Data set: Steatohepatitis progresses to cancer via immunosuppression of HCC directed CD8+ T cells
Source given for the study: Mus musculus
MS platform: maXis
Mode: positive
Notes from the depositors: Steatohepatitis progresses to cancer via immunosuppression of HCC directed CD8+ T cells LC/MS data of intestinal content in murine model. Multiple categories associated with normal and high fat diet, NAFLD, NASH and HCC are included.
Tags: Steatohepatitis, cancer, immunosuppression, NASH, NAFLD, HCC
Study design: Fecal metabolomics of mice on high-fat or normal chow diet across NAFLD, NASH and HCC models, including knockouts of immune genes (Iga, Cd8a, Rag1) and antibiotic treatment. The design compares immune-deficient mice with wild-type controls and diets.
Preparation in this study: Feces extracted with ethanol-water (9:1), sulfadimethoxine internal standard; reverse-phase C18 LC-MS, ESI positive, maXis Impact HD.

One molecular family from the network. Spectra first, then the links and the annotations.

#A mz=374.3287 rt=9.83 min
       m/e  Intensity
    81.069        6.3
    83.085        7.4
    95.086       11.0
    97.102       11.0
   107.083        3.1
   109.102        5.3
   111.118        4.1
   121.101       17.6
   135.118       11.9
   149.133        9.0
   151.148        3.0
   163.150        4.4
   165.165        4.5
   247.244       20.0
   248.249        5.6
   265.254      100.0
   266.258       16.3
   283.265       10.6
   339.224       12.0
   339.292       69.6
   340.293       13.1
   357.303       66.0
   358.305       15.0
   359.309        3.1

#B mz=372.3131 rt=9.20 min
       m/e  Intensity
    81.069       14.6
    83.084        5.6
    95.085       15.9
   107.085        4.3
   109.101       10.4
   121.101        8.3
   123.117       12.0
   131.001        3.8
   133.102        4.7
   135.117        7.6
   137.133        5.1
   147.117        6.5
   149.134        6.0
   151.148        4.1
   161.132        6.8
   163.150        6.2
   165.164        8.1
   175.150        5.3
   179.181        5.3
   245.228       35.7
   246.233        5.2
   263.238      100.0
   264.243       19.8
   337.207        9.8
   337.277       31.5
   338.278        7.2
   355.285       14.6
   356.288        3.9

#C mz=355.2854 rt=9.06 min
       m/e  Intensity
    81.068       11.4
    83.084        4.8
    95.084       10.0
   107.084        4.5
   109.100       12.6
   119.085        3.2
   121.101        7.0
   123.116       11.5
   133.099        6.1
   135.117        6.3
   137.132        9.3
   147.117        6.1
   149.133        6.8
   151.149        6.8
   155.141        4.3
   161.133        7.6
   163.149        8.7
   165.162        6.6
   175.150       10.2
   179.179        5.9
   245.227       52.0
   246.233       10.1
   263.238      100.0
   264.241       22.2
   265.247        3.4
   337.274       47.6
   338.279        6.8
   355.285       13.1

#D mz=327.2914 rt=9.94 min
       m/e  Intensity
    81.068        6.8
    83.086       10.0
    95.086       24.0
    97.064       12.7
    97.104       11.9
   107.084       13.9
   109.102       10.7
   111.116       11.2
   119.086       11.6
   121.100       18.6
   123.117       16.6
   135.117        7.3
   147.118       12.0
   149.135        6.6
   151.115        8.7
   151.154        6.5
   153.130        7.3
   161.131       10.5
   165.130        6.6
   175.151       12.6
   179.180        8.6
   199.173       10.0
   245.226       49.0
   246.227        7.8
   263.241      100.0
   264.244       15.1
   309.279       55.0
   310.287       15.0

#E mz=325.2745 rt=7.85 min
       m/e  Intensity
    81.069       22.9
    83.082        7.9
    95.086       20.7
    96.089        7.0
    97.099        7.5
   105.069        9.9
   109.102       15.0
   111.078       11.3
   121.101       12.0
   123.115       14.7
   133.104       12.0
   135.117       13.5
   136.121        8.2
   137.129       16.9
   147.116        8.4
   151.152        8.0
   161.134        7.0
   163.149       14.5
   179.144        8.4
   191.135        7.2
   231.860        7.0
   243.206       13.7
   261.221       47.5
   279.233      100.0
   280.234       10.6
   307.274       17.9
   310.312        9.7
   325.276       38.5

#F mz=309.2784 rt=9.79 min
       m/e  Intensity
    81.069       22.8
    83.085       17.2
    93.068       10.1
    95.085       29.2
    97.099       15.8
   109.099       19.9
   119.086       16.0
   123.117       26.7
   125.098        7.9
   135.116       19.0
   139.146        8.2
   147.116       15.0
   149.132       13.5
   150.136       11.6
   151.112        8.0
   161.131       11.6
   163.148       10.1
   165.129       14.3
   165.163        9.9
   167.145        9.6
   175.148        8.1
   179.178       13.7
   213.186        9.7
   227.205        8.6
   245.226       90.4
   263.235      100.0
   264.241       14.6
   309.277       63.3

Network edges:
B = C +H3N (17.028)
C = D +CO (27.994)
C = F +CH2O2 (46.007)
A = B +H2 (2.016)
E = F +O (15.996)

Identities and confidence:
C: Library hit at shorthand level: MG 18:2 | C21H38O4 | [M+H]+.
B: C21H38O4, [M+NH4]+: MG 18:2 or an isomer (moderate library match).
D: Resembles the [M+H]+ spectrum of MG 18:2 (m/z 355.2843); the precursor differs by -CO. (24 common, 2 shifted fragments) That gives C20H38O3 ([M+H]+). The formula is firmer than the structure.
F: C20H37O2+; most likely C20H36O2 as [M+H]+. No structure assigned.
A: Lipid MG 18:1 (C21H40O4, [M+NH4]+); chains and positions are not fixed.
E: Composition C20H37O3+; not identified further.
